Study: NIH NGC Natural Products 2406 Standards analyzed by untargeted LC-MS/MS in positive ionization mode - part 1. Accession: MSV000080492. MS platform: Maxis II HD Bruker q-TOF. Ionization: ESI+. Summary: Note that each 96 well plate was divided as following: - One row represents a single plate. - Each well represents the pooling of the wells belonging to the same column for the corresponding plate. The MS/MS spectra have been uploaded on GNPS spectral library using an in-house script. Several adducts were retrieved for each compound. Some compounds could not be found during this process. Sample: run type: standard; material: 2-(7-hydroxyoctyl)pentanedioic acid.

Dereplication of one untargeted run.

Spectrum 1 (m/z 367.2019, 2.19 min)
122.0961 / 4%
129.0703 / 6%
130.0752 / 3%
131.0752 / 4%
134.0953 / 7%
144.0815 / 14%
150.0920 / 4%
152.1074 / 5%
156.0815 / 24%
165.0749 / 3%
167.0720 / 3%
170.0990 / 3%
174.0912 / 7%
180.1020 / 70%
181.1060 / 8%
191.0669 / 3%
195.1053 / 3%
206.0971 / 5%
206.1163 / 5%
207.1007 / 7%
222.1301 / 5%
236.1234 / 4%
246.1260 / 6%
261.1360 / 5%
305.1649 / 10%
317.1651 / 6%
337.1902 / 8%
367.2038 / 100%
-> The ion is C22H27N2O3+.
Assigned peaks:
  367.2038: C22H27N2O3+ precursor
  337.1902: C21H25N2O2+ (CH2O lost)
  317.1651: C21H21N2O+ (CH6O2 lost)
  305.1649: C20H21N2O+ (C2H6O2 lost)
  246.1260: C18H16N+
  222.1301: C16H16N+
  207.1007: C12H15O3+
  206.1163: C12H16NO2+
  206.0971: C15H12N+
  180.1020: C10H14NO2+
  174.0912: C11H12NO+
  167.0720: C9H11O3+
  156.0815: C11H10N+
  152.1074: C9H14NO+
  150.0920: C9H12NO+
  144.0815: C10H10N+
  134.0953: C9H12N+
  129.0703: C10H9+
  122.0961: C8H12N+
Structure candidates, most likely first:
  CC=C1C[N+]2(C)C3CC1C(CO)(C(=O)OC)C2Cc1c3[nH]c2ccccc12 as [M]+ 0.30
  CC=CC12CCN3C(C1)c1[nH]c4ccccc4c1CC3C2(CO)C(=O)OC as [M+H]+ 0.03
  CC=C1C2N3CCC1C(CO)(C(=O)OC)C1=Nc4ccccc4CC12CC3 as [M+H]+ 0.03
  other 0.64

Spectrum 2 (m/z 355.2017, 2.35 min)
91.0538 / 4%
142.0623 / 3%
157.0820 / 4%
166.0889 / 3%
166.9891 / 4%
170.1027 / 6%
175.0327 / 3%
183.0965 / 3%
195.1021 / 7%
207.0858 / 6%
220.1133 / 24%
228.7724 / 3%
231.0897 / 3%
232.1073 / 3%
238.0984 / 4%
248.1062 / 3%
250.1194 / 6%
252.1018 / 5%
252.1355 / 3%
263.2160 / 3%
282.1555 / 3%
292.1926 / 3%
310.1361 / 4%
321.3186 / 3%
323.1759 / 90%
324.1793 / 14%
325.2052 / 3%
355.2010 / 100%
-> The ion is C21H27N2O3+.
Assigned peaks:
  355.2010: C21H27N2O3+ precursor
  323.1759: C20H23N2O2+ (CH4O lost)
  252.1018: C16H14NO2+
  220.1133: C16H14N+
  195.1021: C11H15O3+
  91.0538: C7H7+

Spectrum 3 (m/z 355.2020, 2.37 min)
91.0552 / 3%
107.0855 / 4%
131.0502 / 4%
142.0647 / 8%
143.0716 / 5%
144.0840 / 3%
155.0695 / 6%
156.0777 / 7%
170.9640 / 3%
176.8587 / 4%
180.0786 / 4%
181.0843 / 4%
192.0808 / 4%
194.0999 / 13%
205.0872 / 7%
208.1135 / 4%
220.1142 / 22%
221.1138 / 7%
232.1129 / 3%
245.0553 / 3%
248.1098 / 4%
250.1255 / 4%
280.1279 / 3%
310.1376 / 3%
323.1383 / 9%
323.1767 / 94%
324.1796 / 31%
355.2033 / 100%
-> The ion is C21H27N2O3+.
Assigned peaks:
  355.2033: C21H27N2O3+ precursor
  323.1767: C20H23N2O2+ (CH4O lost)
  220.1142: C16H14N+
  208.1135: C15H14N+
  205.0872: C12H13O3+
  181.0843: C10H13O3+
  155.0695: C8H11O3+
  143.0716: C7H11O3+
  142.0647: C10H8N+

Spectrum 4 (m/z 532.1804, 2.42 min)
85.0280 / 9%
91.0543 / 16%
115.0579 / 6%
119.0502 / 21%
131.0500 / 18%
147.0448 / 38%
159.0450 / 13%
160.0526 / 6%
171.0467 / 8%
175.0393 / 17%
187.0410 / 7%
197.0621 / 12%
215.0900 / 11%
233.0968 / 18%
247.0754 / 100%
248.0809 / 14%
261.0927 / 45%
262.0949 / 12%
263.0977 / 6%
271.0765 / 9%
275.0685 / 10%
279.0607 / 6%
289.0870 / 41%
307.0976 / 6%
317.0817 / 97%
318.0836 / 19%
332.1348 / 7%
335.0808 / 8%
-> Likely formula C26H26O11 ([M+NH4]+, ion C26H30NO11+).
Assigned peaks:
  332.1348: C14H22NO8+
  307.0976: C19H15O4+
  289.0870: C19H13O3+
  275.0685: C18H11O3+
  271.0765: C19H11O2+
  261.0927: C18H13O2+
  247.0754: C17H11O2+
  233.0968: C17H13O+
  215.0900: C10H15O5+
  197.0621: C13H9O2+
  175.0393: C10H7O3+
  159.0450: C10H7O2+
  147.0448: C9H7O2+
  131.0500: C9H7O+
  119.0502: C8H7O+
  91.0543: C7H7+
  85.0280: C4H5O2+

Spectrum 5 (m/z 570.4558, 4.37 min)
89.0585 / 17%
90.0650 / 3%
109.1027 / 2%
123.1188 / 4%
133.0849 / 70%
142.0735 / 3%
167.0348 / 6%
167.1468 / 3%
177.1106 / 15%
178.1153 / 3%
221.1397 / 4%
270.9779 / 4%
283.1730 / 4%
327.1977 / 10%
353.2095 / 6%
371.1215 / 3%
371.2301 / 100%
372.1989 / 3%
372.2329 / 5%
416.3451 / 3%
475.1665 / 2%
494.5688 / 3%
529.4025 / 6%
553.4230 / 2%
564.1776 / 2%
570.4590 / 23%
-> Likely formula C29H60O9 ([M+NH4]+, ion C29H64NO9+).
Assigned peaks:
  570.4590: C29H64NO9+ precursor
  371.2301: C16H35O9+
  327.1977: C14H31O8+
  221.1397: C10H21O5+
  177.1106: C8H17O4+
  167.0348: C8H7O4+
  133.0849: C6H13O3+
  89.0585: C4H9O2+
Structure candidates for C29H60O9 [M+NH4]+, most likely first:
  CCCCCCCCCCCC(C)OCCOCCOCCOCCOCCOCCOCCOCCO 0.23
  CCCCCCCCCCCCCOCCOCCOCCOCCOCCOCCOCCOCCO 0.06
  CCCCCCC(CCCCCC)OCCOCCOCCOCCOCCOCCOCCOCCO (in silico) 0.03
  other 0.68
